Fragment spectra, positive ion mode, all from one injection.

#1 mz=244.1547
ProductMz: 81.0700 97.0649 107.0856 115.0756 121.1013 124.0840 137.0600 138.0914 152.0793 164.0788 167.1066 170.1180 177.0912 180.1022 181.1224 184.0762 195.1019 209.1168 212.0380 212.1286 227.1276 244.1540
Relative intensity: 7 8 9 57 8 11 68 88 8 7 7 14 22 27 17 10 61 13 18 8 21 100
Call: Ion formula C12H22NO4+; adduct and structure open. Confidence 0.99. Retention 6.3 min.
Peak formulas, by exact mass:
  m/z 81.0700 C6H9+
  m/z 97.0649 C6H9O+
  m/z 107.0856 C8H11+
  m/z 115.0756 C6H11O2+
  m/z 121.1013 C9H13+
  m/z 138.0914 C8H12NO+
  m/z 167.1066 C10H15O2+
  m/z 170.1180 C9H16NO2+
  m/z 177.0912 C11H13O2+
  m/z 180.1022 C10H14NO2+
  m/z 181.1224 C11H17O2+
  m/z 195.1019 C11H15O3+
  m/z 209.1168 C12H17O3+
  m/z 212.1286 C11H18NO3+
  m/z 227.1276 C12H19O4+
  m/z 244.1540 C12H22NO4+ (precursor)

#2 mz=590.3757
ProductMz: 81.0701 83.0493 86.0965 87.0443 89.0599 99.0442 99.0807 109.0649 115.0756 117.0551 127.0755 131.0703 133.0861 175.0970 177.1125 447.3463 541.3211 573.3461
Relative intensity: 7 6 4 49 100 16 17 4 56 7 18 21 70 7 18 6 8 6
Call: Likely formula C26H52O13 ([M+NH4]+, ion C26H56NO13+). Class: Organooxygen compounds. Confidence 0.98. Retention 6.3 min.
Candidates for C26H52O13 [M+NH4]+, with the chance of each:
  C=COCCOCCOCCOCCOCCOCCOCCOCCOCCOCCOCCOCCO 0.25
  C=CCOCC(O)COCCOCCOCCOCCOCCOCCOCCOCCOCCOCCO 0.04
  none of these 0.71
Peak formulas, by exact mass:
  m/z 81.0701 C6H9+
  m/z 83.0493 C5H7O+
  m/z 87.0443 C4H7O2+
  m/z 89.0599 C4H9O2+
  m/z 99.0442 C5H7O2+
  m/z 99.0807 C6H11O+
  m/z 109.0649 C7H9O+
  m/z 115.0756 C6H11O2+
  m/z 117.0551 C5H9O3+
  m/z 127.0755 C7H11O2+
  m/z 131.0703 C6H11O3+
  m/z 133.0861 C6H13O3+
  m/z 175.0970 C8H15O4+
  m/z 177.1125 C8H17O4+
  m/z 541.3211 C25H49O12+

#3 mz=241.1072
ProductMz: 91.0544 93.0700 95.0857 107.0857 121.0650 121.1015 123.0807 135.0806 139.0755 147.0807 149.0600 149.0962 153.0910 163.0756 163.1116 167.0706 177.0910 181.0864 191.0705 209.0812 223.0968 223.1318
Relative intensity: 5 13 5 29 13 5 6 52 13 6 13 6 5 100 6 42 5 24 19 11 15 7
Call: Likely formula C12H16O5 ([M+H]+, ion C12H17O5+). Confidence 0.89. Retention 6.3 min.
Peak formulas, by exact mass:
  m/z 91.0544 C7H7+
  m/z 93.0700 C7H9+
  m/z 95.0857 C7H11+
  m/z 107.0857 C8H11+
  m/z 121.0650 C8H9O+
  m/z 121.1015 C9H13+
  m/z 123.0807 C8H11O+
  m/z 135.0806 C9H11O+
  m/z 139.0755 C8H11O2+
  m/z 147.0807 C10H11O+
  m/z 149.0600 C9H9O2+
  m/z 149.0962 C10H13O+
  m/z 153.0910 C9H13O2+
  m/z 163.0756 C10H11O2+
  m/z 163.1116 C11H15O+
  m/z 167.0706 C9H11O3+
  m/z 177.0910 C11H13O2+
  m/z 181.0864 C10H13O3+
  m/z 191.0705 C11H11O3+
  m/z 209.0812 C11H13O4+
  m/z 223.0968 C12H15O4+

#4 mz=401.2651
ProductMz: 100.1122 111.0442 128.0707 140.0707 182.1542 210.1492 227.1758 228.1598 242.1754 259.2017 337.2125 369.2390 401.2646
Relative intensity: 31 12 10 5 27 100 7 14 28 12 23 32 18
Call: Likely formula C20H36N2O6 ([M+H]+, ion C20H37N2O6+). Class: Fatty Acyls. Confidence 1.00. Retention 6.3 min.
Candidates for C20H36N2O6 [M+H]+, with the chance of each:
  COC(=O)CCCCC(=O)NCCCCCCNC(=O)CCCCC(=O)OC 0.24
  O=C(O)CCCCCC(=O)NCCCCCCNC(=O)CCCCCC(=O)O 0.03
  none of these 0.73
Peak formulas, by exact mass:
  m/z 100.1122 C6H14N+
  m/z 111.0442 C6H7O2+
  m/z 128.0707 C6H10NO2+
  m/z 140.0707 C7H10NO2+
  m/z 182.1542 C11H20NO+
  m/z 210.1492 C12H20NO2+
  m/z 227.1758 C12H23N2O2+
  m/z 228.1598 C12H22NO3+
  m/z 242.1754 C13H24NO3+
  m/z 259.2017 C13H27N2O3+
  m/z 337.2125 C18H29N2O4+
  m/z 369.2390 C19H33N2O5+
  m/z 401.2646 C20H37N2O6+ (precursor)

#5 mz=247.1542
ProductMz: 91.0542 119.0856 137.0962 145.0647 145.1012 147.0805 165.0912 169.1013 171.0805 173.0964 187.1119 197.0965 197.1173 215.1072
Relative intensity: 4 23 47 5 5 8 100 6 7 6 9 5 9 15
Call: Likely formula C12H22O5 ([M+H]+, ion C12H23O5+). Confidence 0.96. Retention 6.3 min.
Peak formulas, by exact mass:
  m/z 91.0542 C7H7+
  m/z 119.0856 C9H11+
  m/z 137.0962 C9H13O+
  m/z 145.0647 C10H9O+
  m/z 145.1012 C11H13+
  m/z 147.0805 C10H11O+
  m/z 165.0912 C10H13O2+
  m/z 197.1173 C11H17O3+

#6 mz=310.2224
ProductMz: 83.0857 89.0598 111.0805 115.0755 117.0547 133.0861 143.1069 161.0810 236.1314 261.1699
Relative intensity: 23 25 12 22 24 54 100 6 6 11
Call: Likely formula C14H28O6 ([M+NH4]+, ion C14H32NO6+). Confidence 0.96. Retention 6.4 min.
Peak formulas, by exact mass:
  m/z 83.0857 C6H11+
  m/z 89.0598 C4H9O2+
  m/z 111.0805 C7H11O+
  m/z 115.0755 C6H11O2+
  m/z 117.0547 C5H9O3+
  m/z 133.0861 C6H13O3+
  m/z 143.1069 C8H15O2+
  m/z 161.0810 C7H13O4+
  m/z 261.1699 C13H25O5+

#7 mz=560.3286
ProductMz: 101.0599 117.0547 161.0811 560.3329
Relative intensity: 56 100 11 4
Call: Likely formula C24H46O13 ([M+NH4]+, ion C24H50NO13+). Class: Carboxylic acids and derivatives. Confidence 0.99. Retention 6.4 min.
Candidates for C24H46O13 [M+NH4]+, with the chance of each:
  CCOC(=O)CCOCCOCCOCCOCCOCCOCCOCCOCCOCC(=O)OC 0.10
  COC(=O)CCCOCCOCCOCCOCCOCCOCCOCCOCCOCC(=O)OC (in silico) 0.04
  COC(=O)COCCOCCOCCOCCOCCOCCOCCOCCOCCOCC(C)=O (in silico) 0.03
  none of these 0.83
Peak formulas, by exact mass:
  m/z 101.0599 C5H9O2+
  m/z 117.0547 C5H9O3+
  m/z 161.0811 C7H13O4+
  m/z 560.3329 C24H50NO13+ (precursor)

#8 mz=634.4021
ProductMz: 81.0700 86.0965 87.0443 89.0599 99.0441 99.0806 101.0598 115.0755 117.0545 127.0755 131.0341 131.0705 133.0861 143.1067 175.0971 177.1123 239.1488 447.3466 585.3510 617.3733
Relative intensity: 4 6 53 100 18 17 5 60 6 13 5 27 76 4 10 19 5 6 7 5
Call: Likely formula C28H56O14 ([M+NH4]+, ion C28H60NO14+). Confidence 0.95. Retention 6.4 min.
Peak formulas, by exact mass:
  m/z 81.0700 C6H9+
  m/z 87.0443 C4H7O2+
  m/z 89.0599 C4H9O2+
  m/z 99.0441 C5H7O2+
  m/z 99.0806 C6H11O+
  m/z 101.0598 C5H9O2+
  m/z 115.0755 C6H11O2+
  m/z 117.0545 C5H9O3+
  m/z 127.0755 C7H11O2+
  m/z 131.0341 C5H7O4+
  m/z 131.0705 C6H11O3+
  m/z 133.0861 C6H13O3+
  m/z 143.1067 C8H15O2+
  m/z 175.0971 C8H15O4+
  m/z 177.1123 C8H17O4+
  m/z 239.1488 C10H23O6+

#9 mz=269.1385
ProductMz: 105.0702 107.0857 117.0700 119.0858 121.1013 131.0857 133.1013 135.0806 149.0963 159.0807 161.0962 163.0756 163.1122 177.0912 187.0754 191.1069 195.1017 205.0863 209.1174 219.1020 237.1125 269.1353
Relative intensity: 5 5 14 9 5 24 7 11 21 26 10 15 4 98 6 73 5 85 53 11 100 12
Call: Likely formula C14H20O5 ([M+H]+, ion C14H21O5+). Confidence 0.98. Retention 6.4 min.
Peak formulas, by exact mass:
  m/z 105.0702 C8H9+
  m/z 107.0857 C8H11+
  m/z 117.0700 C9H9+
  m/z 119.0858 C9H11+
  m/z 121.1013 C9H13+
  m/z 131.0857 C10H11+
  m/z 133.1013 C10H13+
  m/z 135.0806 C9H11O+
  m/z 149.0963 C10H13O+
  m/z 159.0807 C11H11O+
  m/z 161.0962 C11H13O+
  m/z 163.0756 C10H11O2+
  m/z 163.1122 C11H15O+
  m/z 177.0912 C11H13O2+
  m/z 187.0754 C12H11O2+
  m/z 191.1069 C12H15O2+
  m/z 195.1017 C11H15O3+
  m/z 205.0863 C12H13O3+
  m/z 209.1174 C12H17O3+
  m/z 219.1020 C13H15O3+
  m/z 237.1125 C13H17O4+

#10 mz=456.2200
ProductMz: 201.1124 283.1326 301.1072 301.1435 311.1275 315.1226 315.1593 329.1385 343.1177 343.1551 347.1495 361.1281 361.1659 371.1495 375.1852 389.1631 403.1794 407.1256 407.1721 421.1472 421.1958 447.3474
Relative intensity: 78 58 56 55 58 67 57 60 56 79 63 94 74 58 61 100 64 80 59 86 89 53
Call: No annotation. Retention 6.4 min.

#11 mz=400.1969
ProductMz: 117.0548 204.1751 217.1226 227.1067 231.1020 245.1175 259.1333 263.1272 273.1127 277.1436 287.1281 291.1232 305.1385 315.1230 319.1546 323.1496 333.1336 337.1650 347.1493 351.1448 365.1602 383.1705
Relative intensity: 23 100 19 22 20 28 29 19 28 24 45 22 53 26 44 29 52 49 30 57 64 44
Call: Ion formula C19H30NO8+; adduct and structure open. Confidence 1.00. Retention 6.4 min.
Peak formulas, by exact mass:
  m/z 117.0548 C5H9O3+
  m/z 204.1751 C14H22N+
  m/z 217.1226 C14H17O2+
  m/z 259.1333 C16H19O3+
  m/z 263.1272 C15H19O4+
  m/z 273.1127 C16H17O4+
  m/z 277.1436 C16H21O4+
  m/z 287.1281 C17H19O4+
  m/z 291.1232 C16H19O5+
  m/z 305.1385 C17H21O5+
  m/z 315.1230 C18H19O5+
  m/z 319.1546 C18H23O5+
  m/z 323.1496 C17H23O6+
  m/z 333.1336 C18H21O6+
  m/z 337.1650 C18H25O6+
  m/z 347.1493 C19H23O6+
  m/z 351.1448 C18H23O7+
  m/z 365.1602 C19H25O7+
  m/z 383.1705 C19H27O8+

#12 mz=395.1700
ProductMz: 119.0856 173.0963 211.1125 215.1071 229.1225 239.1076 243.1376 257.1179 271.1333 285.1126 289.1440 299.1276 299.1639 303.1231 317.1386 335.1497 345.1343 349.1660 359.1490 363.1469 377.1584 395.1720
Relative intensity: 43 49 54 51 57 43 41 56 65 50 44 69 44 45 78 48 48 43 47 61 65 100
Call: Likely formula C20H26O8 ([M+H]+, ion C20H27O8+). Confidence 0.95. Retention 6.5 min.
Peak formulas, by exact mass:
  m/z 119.0856 C9H11+
  m/z 173.0963 C12H13O+
  m/z 211.1125 C15H15O+
  m/z 215.1071 C14H15O2+
  m/z 229.1225 C15H17O2+
  m/z 243.1376 C16H19O2+
  m/z 257.1179 C16H17O3+
  m/z 271.1333 C17H19O3+
  m/z 285.1126 C17H17O4+
  m/z 289.1440 C17H21O4+
  m/z 299.1276 C18H19O4+
  m/z 299.1639 C19H23O3+
  m/z 303.1231 C17H19O5+
  m/z 317.1386 C18H21O5+
  m/z 335.1497 C18H23O6+
  m/z 345.1343 C19H21O6+
  m/z 349.1660 C19H25O6+
  m/z 359.1490 C20H23O6+
  m/z 395.1720 C20H27O8+ (precursor)

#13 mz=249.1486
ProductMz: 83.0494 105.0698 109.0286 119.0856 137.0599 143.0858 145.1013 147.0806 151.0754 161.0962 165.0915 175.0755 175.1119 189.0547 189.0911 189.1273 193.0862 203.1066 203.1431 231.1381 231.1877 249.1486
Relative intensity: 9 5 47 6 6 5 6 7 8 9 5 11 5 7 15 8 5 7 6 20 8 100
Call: Ion formula C15H21O3+; adduct and structure open. Confidence 1.00. Retention 6.6 min.
Peak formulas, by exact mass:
  m/z 83.0494 C5H7O+
  m/z 105.0698 C8H9+
  m/z 109.0286 C6H5O2+
  m/z 119.0856 C9H11+
  m/z 137.0599 C8H9O2+
  m/z 143.0858 C11H11+
  m/z 145.1013 C11H13+
  m/z 147.0806 C10H11O+
  m/z 151.0754 C9H11O2+
  m/z 161.0962 C11H13O+
  m/z 165.0915 C10H13O2+
  m/z 175.0755 C11H11O2+
  m/z 175.1119 C12H15O+
  m/z 189.0911 C12H13O2+
  m/z 189.1273 C13H17O+
  m/z 193.0862 C11H13O3+
  m/z 203.1066 C13H15O2+
  m/z 203.1431 C14H19O+
  m/z 231.1381 C15H19O2+
  m/z 249.1486 C15H21O3+ (precursor)

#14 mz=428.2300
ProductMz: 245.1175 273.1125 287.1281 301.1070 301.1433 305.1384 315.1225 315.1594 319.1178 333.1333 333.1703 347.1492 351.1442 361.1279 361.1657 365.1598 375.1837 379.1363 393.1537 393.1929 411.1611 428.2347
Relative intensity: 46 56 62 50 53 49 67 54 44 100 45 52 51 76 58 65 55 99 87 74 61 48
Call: Likely formula C21H30O8 ([M+NH4]+, ion C21H34NO8+). Confidence 0.95. Retention 6.6 min.
Peak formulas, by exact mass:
  m/z 301.1433 C18H21O4+
  m/z 315.1225 C18H19O5+
  m/z 315.1594 C19H23O4+
  m/z 333.1333 C18H21O6+
  m/z 333.1703 C19H25O5+
  m/z 347.1492 C19H23O6+
  m/z 351.1442 C18H23O7+
  m/z 361.1657 C20H25O6+
  m/z 365.1598 C19H25O7+

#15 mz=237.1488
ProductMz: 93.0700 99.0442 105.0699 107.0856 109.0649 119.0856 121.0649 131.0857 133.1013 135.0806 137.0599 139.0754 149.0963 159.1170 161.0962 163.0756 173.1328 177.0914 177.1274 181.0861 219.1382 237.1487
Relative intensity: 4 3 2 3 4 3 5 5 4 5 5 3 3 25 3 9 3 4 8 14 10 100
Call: Likely formula C14H20O3 ([M+H]+, ion C14H21O3+). Confidence 0.90. Retention 6.6 min.
Peak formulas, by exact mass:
  m/z 93.0700 C7H9+
  m/z 99.0442 C5H7O2+
  m/z 105.0699 C8H9+
  m/z 107.0856 C8H11+
  m/z 109.0649 C7H9O+
  m/z 119.0856 C9H11+
  m/z 121.0649 C8H9O+
  m/z 131.0857 C10H11+
  m/z 133.1013 C10H13+
  m/z 135.0806 C9H11O+
  m/z 137.0599 C8H9O2+
  m/z 139.0754 C8H11O2+
  m/z 149.0963 C10H13O+
  m/z 159.1170 C12H15+
  m/z 161.0962 C11H13O+
  m/z 163.0756 C10H11O2+
  m/z 173.1328 C13H17+
  m/z 177.0914 C11H13O2+
  m/z 177.1274 C12H17O+
  m/z 181.0861 C10H13O3+
  m/z 219.1382 C14H19O2+
  m/z 237.1487 C14H21O3+ (precursor)

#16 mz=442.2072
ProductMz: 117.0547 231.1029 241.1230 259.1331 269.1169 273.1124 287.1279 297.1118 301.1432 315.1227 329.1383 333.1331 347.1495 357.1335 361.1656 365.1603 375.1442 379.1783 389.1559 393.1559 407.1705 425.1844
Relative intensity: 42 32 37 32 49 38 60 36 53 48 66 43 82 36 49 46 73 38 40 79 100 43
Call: Ion formula C21H32NO9+; adduct and structure open. Confidence 1.00. Retention 6.6 min.
Peak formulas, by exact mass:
  m/z 117.0547 C5H9O3+
  m/z 231.1029 C14H15O3+
  m/z 241.1230 C16H17O2+
  m/z 259.1331 C16H19O3+
  m/z 297.1118 C18H17O4+
  m/z 301.1432 C18H21O4+
  m/z 315.1227 C18H19O5+
  m/z 329.1383 C19H21O5+
  m/z 333.1331 C18H21O6+
  m/z 347.1495 C19H23O6+
  m/z 357.1335 C20H21O6+
  m/z 361.1656 C20H25O6+
  m/z 365.1603 C19H25O7+
  m/z 375.1442 C20H23O7+
  m/z 393.1559 C20H25O8+
  m/z 407.1705 C21H27O8+

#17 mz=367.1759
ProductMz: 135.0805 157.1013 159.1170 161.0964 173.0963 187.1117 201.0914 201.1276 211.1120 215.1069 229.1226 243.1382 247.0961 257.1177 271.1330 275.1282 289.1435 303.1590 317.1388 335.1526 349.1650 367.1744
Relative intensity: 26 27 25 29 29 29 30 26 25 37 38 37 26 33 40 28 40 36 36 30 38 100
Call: Ion formula C19H27O7+; adduct and structure open. Confidence 1.00. Retention 6.6 min.
Peak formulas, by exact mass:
  m/z 135.0805 C9H11O+
  m/z 157.1013 C12H13+
  m/z 159.1170 C12H15+
  m/z 161.0964 C11H13O+
  m/z 173.0963 C12H13O+
  m/z 187.1117 C13H15O+
  m/z 201.0914 C13H13O2+
  m/z 201.1276 C14H17O+
  m/z 215.1069 C14H15O2+
  m/z 229.1226 C15H17O2+
  m/z 243.1382 C16H19O2+
  m/z 247.0961 C14H15O4+
  m/z 257.1177 C16H17O3+
  m/z 271.1330 C17H19O3+
  m/z 275.1282 C16H19O4+
  m/z 289.1435 C17H21O4+
  m/z 303.1590 C18H23O4+
  m/z 317.1388 C18H21O5+
  m/z 349.1650 C19H25O6+
  m/z 367.1744 C19H27O7+ (precursor)

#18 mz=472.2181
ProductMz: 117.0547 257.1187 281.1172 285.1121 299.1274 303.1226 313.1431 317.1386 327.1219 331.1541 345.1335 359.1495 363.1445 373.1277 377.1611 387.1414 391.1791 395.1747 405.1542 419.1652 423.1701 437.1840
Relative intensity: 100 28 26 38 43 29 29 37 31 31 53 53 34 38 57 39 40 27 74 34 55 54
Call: Likely formula C22H30O10 ([M+NH4]+, ion C22H34NO10+). Confidence 0.97. Retention 6.7 min.
Peak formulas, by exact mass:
  m/z 117.0547 C5H9O3+
  m/z 313.1431 C19H21O4+
  m/z 331.1541 C19H23O5+
  m/z 345.1335 C19H21O6+
  m/z 359.1495 C20H23O6+
  m/z 363.1445 C19H23O7+
  m/z 373.1277 C20H21O7+
  m/z 377.1611 C20H25O7+
  m/z 405.1542 C21H25O8+

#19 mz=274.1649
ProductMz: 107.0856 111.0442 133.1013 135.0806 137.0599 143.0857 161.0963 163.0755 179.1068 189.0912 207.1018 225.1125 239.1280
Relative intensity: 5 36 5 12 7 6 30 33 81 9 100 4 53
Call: Likely formula C13H20O5 ([M+NH4]+, ion C13H24NO5+). Confidence 0.99. Retention 6.7 min.
Peak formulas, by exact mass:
  m/z 107.0856 C8H11+
  m/z 111.0442 C6H7O2+
  m/z 133.1013 C10H13+
  m/z 135.0806 C9H11O+
  m/z 137.0599 C8H9O2+
  m/z 143.0857 C11H11+
  m/z 161.0963 C11H13O+
  m/z 163.0755 C10H11O2+
  m/z 179.1068 C11H15O2+
  m/z 189.0912 C12H13O2+
  m/z 207.1018 C12H15O3+
  m/z 225.1125 C12H17O4+
  m/z 239.1280 C13H19O4+

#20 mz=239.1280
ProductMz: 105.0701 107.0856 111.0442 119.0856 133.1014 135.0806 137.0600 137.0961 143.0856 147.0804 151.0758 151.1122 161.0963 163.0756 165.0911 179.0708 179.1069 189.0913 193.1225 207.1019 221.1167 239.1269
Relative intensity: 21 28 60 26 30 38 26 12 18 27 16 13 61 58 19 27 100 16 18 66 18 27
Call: Ion formula C13H19O4+; adduct and structure open. Confidence 1.00. Retention 6.7 min.
Peak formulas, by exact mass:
  m/z 105.0701 C8H9+
  m/z 107.0856 C8H11+
  m/z 111.0442 C6H7O2+
  m/z 119.0856 C9H11+
  m/z 133.1014 C10H13+
  m/z 135.0806 C9H11O+
  m/z 137.0600 C8H9O2+
  m/z 137.0961 C9H13O+
  m/z 143.0856 C11H11+
  m/z 147.0804 C10H11O+
  m/z 151.0758 C9H11O2+
  m/z 151.1122 C10H15O+
  m/z 161.0963 C11H13O+
  m/z 163.0756 C10H11O2+
  m/z 165.0911 C10H13O2+
  m/z 179.0708 C10H11O3+
  m/z 179.1069 C11H15O2+
  m/z 189.0913 C12H13O2+
  m/z 193.1225 C12H17O2+
  m/z 207.1019 C12H15O3+
  m/z 221.1167 C13H17O3+
  m/z 239.1269 C13H19O4+ (precursor)

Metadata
Source given for the study: environmental samples
MS platform: Q Exactive
Material: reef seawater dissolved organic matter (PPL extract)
Extract: solid-phase extraction (PPL)
Setting: coral reef, Moorea
Data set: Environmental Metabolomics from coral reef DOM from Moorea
